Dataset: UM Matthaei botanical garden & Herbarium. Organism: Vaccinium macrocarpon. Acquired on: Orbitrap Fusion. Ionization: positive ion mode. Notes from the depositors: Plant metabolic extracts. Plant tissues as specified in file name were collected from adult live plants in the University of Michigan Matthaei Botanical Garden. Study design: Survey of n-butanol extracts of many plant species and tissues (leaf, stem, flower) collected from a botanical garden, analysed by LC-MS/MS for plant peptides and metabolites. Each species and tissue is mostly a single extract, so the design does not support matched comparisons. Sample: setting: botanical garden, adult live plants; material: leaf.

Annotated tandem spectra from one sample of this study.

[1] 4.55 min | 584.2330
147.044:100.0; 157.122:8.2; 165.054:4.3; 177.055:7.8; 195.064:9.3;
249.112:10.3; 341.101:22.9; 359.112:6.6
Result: Likely formula C27H34O13 ([M+NH4]+, ion C27H38NO13+). (p = 0.97).
Assigned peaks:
  m/z 147.044 C9H7O2+
  m/z 157.122 C9H17O2+
  m/z 165.054 C9H9O3+
  m/z 177.055 C10H9O3+
  m/z 249.112 C14H17O4+
  m/z 359.112 C19H19O7+

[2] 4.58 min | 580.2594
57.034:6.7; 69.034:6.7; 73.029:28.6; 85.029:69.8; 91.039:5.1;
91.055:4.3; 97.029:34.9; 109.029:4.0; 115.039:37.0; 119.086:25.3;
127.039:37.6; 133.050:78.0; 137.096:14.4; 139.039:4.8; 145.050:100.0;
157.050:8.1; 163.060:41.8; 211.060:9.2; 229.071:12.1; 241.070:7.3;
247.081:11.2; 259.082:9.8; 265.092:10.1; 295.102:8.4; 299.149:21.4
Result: Level 3: related to the [M+NH4]+ ion of Phenylethyl primeveroside, OC1COC(OCC2OC(OCCc3ccccc3)C(O)C(O)C2O)C(O)C1O, with +C6H10O4 (+146.0579 Da). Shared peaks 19, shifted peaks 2. Ion C25H42NO14+, neutral C25H38O14. The link is tentative.
Assigned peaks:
  m/z 73.029 C3H5O2+
  m/z 85.029 C4H5O2+
  m/z 97.029 C5H5O2+
  m/z 109.029 C6H5O2+
  m/z 115.039 C5H7O3+
  m/z 119.086 C9H11+
  m/z 127.039 C6H7O3+
  m/z 133.050 C5H9O4+
  m/z 145.050 C6H9O4+
  m/z 163.060 C6H11O5+
  m/z 241.070 C11H13O6+
  m/z 247.081 C10H15O7+
  m/z 259.082 C11H15O7+
  m/z 295.102 C11H19O9+

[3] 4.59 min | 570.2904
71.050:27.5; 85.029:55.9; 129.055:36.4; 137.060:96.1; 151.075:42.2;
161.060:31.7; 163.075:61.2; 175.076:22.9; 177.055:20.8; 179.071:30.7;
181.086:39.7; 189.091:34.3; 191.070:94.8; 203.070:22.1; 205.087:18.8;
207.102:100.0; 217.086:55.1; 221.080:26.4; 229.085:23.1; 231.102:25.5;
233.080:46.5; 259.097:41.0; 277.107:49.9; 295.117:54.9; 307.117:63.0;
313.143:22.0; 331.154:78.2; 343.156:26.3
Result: Likely formula C28H40O11 ([M+NH4]+, ion C28H44NO11+). (p = 0.90).
Assigned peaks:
  m/z 71.050 C4H7O+
  m/z 85.029 C4H5O2+
  m/z 129.055 C6H9O3+
  m/z 137.060 C8H9O2+
  m/z 151.075 C9H11O2+
  m/z 161.060 C10H9O2+
  m/z 163.075 C10H11O2+
  m/z 175.076 C11H11O2+
  m/z 177.055 C10H9O3+
  m/z 179.071 C10H11O3+
  m/z 181.086 C10H13O3+
  m/z 189.091 C12H13O2+
  m/z 191.070 C11H11O3+
  m/z 203.070 C12H11O3+
  m/z 205.087 C12H13O3+
  m/z 207.102 C12H15O3+
  m/z 217.086 C13H13O3+
  m/z 221.080 C12H13O4+
  m/z 229.085 C14H13O3+
  m/z 231.102 C14H15O3+
  m/z 233.080 C13H13O4+
  m/z 259.097 C15H15O4+
  m/z 277.107 C15H17O5+
  m/z 295.117 C15H19O6+
  m/z 307.117 C16H19O6+
  m/z 313.143 C19H21O4+
  m/z 331.154 C19H23O5+

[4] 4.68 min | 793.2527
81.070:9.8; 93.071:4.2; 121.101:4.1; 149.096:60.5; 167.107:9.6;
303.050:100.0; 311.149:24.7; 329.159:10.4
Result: Likely formula C37H44O19 ([M+H]+, ion C37H45O19+). Likely class: Flavonoids. (p = 0.91).
Assigned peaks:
  m/z 81.070 C6H9+
  m/z 93.071 C7H9+
  m/z 121.101 C9H13+
  m/z 149.096 C10H13O+
  m/z 167.107 C10H15O2+
  m/z 303.050 C15H11O7+
  m/z 311.149 C16H23O6+
  m/z 329.159 C16H25O7+

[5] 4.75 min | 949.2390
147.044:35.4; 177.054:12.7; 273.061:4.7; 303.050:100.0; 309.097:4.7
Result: Composition C46H45O22+; not identified further. Likely class: Flavonoids. (p = 0.99).
Assigned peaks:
  m/z 147.044 C9H7O2+
  m/z 177.054 C10H9O3+
  m/z 273.061 C11H13O8+
  m/z 303.050 C15H11O7+
  m/z 309.097 C15H17O7+
